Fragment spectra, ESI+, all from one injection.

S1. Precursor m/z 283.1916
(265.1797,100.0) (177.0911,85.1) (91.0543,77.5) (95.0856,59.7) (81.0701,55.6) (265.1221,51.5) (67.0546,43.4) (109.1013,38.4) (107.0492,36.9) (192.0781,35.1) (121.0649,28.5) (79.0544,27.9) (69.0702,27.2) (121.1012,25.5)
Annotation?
Ion C16H27O4+, likely [M+H]+ of C16H26O4; structure open. (p = 0.91). RT = 274 s.
Peak formulas, by exact mass: 67.0546: C5H7+ | 69.0702: C5H9+ | 79.0544: C6H7+ | 81.0701: C6H9+ | 91.0543: C7H7+ | 95.0856: C7H11+ | 107.0492: C7H7O+ | 109.1013: C8H13+ | 121.0649: C8H9O+ | 121.1012: C9H13+ | 265.1797: C16H25O3+ (H2O lost)

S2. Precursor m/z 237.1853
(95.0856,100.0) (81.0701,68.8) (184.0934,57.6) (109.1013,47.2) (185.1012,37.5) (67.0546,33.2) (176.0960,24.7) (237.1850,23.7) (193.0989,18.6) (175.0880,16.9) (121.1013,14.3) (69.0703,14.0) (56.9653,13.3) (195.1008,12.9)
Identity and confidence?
Ion formula C15H25O2+; adduct and structure open. (p = 1.00). RT = 276 s.
Peak formulas, by exact mass: 67.0546: C5H7+ | 69.0703: C5H9+ | 81.0701: C6H9+ | 95.0856: C7H11+ | 109.1013: C8H13+ | 121.1013: C9H13+ | 237.1850: C15H25O2+ (precursor)

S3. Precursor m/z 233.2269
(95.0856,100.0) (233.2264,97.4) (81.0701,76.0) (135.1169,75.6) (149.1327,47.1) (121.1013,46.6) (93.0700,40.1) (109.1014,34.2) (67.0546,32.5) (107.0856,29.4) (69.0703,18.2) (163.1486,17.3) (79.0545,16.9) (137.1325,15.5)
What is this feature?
Ion formula C17H29+; adduct and structure open. (p = 1.00). RT = 277 s.
Peak formulas, by exact mass: 67.0546: C5H7+ | 69.0703: C5H9+ | 79.0545: C6H7+ | 81.0701: C6H9+ | 93.0700: C7H9+ | 95.0856: C7H11+ | 107.0856: C8H11+ | 109.1014: C8H13+ | 121.1013: C9H13+ | 135.1169: C10H15+ (C7H14 lost) | 137.1325: C10H17+ (C7H12 lost) | 149.1327: C11H17+ (C6H12 lost) | 163.1486: C12H19+ (C5H10 lost) | 233.2264: C17H29+ (precursor)
Chance of each structure for C17H30O [M+H-H2O]+: heptadeca-7,9,12-trien-6-ol, CCCCC=CCC=CC=CC(O)CCCCC (0.08) | C=CCCCCCC(O)C=CC=CCCCCC (in silico) (0.04) | none of these (0.88)

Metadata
Mass spectrometer: Q Exactive
Preparation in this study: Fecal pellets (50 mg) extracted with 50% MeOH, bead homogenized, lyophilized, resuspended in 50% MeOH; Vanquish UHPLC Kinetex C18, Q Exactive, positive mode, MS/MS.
Run type: medium control
Material: bedding
Project: ONR RatStudy
